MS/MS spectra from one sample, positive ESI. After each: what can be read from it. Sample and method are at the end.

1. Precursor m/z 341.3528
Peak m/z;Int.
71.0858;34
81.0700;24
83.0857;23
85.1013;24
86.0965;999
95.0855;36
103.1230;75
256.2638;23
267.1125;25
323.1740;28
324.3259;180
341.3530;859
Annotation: Ion C21H45N2O+, likely [M+H]+ of C21H44N2O; structure open. Class: Fatty Acyls. (p = 0.99). RT 626 s.
Ranked candidates for C21H44N2O [M+H]+: N-(5-aminopentyl)hexadecanamide, CCCCCCCCCCCCCCCC(=O)NCCCCCN (in silico) 0.11 | other 0.89

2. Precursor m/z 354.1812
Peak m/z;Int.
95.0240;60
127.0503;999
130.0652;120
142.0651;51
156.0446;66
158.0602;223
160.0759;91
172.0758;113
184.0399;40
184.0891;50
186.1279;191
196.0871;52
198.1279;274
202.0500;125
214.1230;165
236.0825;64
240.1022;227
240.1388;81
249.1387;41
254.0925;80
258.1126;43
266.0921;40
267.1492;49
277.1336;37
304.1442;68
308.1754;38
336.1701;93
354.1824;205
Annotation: Ion C20H24N3O3+, likely [M+H]+ of C20H23N3O3; structure open. (p = 0.91). RT 623 s.

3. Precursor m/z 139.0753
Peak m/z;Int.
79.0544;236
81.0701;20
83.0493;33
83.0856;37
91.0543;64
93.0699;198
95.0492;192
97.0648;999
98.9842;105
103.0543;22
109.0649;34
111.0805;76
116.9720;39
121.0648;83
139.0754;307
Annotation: Assigned ions: 97.0648 C6H9O+, 93.0699 C7H9+, 79.0544 C6H7+. Composition C8H11O2+; not identified further. (p = 1.00). RT 629 s.

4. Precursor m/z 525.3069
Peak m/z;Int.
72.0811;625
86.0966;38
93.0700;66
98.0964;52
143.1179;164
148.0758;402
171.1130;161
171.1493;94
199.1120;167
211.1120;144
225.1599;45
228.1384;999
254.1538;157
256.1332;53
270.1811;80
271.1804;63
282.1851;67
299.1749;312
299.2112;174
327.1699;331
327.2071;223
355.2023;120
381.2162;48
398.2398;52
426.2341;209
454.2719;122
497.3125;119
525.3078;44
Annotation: Composition C29H41N4O5+; not identified further. This ion alone may not settle the call. (p = 0.90). RT 620 s.

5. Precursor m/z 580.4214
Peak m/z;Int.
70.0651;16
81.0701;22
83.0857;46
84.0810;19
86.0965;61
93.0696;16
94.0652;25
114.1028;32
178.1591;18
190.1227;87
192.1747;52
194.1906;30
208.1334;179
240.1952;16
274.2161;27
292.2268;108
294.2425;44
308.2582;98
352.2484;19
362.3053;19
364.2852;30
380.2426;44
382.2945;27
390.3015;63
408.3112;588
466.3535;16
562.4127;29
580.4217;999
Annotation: Ion C33H58NO7+; neutral C33H57NO7, RDBE 6; structure open. RT 592 s.

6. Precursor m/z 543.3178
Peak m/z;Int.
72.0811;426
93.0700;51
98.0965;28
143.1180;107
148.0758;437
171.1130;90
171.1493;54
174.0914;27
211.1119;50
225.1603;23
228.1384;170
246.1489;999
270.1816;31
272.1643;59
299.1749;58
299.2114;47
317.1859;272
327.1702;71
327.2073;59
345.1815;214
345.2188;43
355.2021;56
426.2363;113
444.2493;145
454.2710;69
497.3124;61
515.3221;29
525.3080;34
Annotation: Ion C29H43N4O6+, likely [M+H]+ of C29H42N4O6; structure open. (p = 0.95). RT 618 s.

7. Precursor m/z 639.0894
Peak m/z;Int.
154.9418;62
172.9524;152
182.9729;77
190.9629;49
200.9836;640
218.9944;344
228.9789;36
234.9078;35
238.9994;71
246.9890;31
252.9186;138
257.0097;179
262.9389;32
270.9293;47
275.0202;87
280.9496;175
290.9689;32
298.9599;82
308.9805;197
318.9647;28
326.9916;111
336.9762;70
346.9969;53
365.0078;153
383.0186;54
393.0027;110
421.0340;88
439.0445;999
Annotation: No annotation. RT 621 s.

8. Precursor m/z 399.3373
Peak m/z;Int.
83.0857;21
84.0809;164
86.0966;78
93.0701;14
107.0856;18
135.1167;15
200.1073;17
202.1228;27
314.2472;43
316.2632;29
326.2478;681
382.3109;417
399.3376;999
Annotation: Fragment formulas: 382.3109 C26H40NO+, 326.2478 C22H32NO+, 316.2632 C21H34NO+, 314.2472 C21H32NO+, 86.0966 C5H12N+, 84.0809 C5H10N+. Composition C26H43N2O+; not identified further. (p = 0.99). RT 624 s.

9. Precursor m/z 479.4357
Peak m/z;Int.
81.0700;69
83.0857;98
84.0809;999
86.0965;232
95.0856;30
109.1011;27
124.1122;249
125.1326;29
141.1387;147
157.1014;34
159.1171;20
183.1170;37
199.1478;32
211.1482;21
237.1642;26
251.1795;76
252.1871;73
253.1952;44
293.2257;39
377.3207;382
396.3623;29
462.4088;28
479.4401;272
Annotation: C33H55N2+ fits the precursor and fragments; [M+H]+ of C33H54N2. Structure not assigned. RT 593 s.

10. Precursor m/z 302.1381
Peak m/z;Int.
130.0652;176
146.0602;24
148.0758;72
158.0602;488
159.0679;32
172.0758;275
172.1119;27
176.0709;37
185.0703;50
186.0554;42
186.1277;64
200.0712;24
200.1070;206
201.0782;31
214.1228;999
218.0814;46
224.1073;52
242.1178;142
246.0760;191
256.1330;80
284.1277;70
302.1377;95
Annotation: Ion C17H20NO4+, likely [M+H]+ of C17H19NO4; structure open. (p = 0.82). RT 628 s.

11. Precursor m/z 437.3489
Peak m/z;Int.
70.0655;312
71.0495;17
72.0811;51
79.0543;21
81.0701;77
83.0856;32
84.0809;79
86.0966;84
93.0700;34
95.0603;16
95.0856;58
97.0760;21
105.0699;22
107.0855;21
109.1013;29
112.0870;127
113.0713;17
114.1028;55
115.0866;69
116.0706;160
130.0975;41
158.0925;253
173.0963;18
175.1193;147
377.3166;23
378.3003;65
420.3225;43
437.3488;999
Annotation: Fragment formulas: 158.0925 C6H12N3O2+, 116.0706 C5H10NO2+, 70.0655 C4H8N+. Ion C24H45N4O3+, likely [M+H]+ of C24H44N4O3; structure open. Class: Carboxylic acids and derivatives. (p = 0.97). RT 611 s.

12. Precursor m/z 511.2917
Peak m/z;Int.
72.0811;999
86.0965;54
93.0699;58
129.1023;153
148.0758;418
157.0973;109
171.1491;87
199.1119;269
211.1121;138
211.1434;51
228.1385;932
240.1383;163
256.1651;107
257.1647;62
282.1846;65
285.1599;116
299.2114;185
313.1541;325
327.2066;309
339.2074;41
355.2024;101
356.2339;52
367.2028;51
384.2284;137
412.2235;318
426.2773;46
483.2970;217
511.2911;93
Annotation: Fragments: 412.2235 C23H30N3O4+, 327.2066 C20H27N2O2+, 313.1541 C18H21N2O3+, 228.1385 C15H18NO+, 148.0758 C9H10NO+, 72.0811 C4H10N+. Ion C28H39N4O5+, likely [M+H]+ of C28H38N4O5; structure open. Class: Carboxylic acids and derivatives. (p = 0.96). RT 607 s.

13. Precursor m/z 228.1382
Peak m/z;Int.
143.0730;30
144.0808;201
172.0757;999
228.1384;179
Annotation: Fragments: 172.0757 C11H10NO+, 144.0808 C10H10N+. Composition C15H18NO+; not identified further. (p = 0.99). RT 592 s.

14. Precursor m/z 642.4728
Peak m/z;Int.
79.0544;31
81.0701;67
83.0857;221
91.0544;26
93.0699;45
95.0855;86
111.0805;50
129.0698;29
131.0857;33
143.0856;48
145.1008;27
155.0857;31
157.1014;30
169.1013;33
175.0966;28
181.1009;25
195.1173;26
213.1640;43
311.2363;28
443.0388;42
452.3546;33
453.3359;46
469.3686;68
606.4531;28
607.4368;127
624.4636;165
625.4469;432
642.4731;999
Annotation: Fragments: 625.4469 C39H61O6+, 624.4636 C39H62NO5+, 607.4368 C39H59O5+, 83.0857 C6H11+. Level 4: C39H64NO6+. RT 598 s.

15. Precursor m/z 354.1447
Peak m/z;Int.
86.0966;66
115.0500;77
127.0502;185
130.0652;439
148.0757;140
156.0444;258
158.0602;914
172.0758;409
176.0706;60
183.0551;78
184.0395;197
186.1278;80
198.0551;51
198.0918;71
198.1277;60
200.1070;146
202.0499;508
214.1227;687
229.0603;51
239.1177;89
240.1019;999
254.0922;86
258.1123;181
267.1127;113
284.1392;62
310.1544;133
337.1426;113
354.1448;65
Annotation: Ion C19H20N3O4+, likely [M+H]+ of C19H19N3O4; structure open. (p = 0.81). RT 595 s.

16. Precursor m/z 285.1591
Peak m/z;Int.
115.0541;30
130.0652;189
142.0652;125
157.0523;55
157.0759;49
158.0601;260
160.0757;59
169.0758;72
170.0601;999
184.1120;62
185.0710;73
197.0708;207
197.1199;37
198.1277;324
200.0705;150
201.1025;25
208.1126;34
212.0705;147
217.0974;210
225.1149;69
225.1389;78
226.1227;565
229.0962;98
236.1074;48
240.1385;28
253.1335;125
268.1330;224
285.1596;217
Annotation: Ion formula probably C17H21N2O2+. (p = 0.69). RT 596 s.

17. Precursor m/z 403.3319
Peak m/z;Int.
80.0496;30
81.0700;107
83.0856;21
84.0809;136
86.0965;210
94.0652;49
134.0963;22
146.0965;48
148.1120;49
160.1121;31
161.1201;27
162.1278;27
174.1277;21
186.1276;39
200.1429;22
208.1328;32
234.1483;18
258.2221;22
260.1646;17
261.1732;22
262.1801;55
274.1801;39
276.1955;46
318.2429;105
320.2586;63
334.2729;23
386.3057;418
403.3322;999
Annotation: Composition C25H43N2O2+; not identified further. (p = 0.94). RT 594 s.

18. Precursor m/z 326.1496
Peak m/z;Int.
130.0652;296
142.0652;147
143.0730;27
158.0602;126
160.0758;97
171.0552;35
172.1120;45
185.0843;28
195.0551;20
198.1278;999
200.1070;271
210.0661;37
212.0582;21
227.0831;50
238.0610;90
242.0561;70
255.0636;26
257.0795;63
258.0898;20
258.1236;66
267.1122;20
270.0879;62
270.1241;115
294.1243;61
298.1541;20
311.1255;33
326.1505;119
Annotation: Main product ions: 200.1070 C13H14NO+, 198.1278 C14H16N+, 130.0652 C9H8N+. Ion C18H20N3O3+, likely [M+H]+ of C18H19N3O3; structure open. (p = 0.95). RT 594 s.

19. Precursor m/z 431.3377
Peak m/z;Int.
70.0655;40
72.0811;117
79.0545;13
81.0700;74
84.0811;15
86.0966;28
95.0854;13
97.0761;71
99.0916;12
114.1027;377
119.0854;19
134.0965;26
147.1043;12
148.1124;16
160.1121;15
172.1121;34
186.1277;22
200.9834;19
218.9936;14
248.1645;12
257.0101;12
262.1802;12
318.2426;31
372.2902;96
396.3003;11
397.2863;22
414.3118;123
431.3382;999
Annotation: Fragments: 414.3118 C25H40N3O2+, 372.2902 C24H38NO2+, 114.1027 C5H12N3+, 97.0761 C5H9N2+, 81.0700 C6H9+, 72.0811 C4H10N+. Ion formula probably C25H43N4O2+. (p = 0.88). RT 596 s.

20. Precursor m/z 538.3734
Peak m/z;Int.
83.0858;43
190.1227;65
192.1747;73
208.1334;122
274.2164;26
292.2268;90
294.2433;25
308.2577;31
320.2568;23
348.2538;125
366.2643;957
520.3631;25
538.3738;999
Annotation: Ion C30H52NO7+; neutral C30H51NO7, RDBE 6; structure open. RT 596 s.

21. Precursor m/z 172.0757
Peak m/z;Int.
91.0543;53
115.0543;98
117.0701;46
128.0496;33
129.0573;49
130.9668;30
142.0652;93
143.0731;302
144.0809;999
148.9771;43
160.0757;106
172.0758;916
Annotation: Main product ions: 144.0809 C10H10N+, 142.0652 C10H8N+, 115.0543 C9H7+, 91.0543 C7H7+. Composition C11H10NO+; not identified further. (p = 1.00) May be an in-source fragment of scan 15. RT 594 s.

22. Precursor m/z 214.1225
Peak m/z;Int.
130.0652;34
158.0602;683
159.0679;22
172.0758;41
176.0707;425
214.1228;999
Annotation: Composition C14H16NO+; not identified further. (p = 1.00). RT 597 s.

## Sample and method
Sample origin: Ampelomyces
Mass spectrometer: Q Exactive
Study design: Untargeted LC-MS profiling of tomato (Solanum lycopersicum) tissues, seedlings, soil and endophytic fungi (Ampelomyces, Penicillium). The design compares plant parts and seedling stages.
Sample metadata: method: Scherzo column, positive ESI, Q Exactive; material: fungal Mycelia; time: 24 h; extract: methanol-water (1:1)
Dataset: Tomato Endophyte Positive Mode
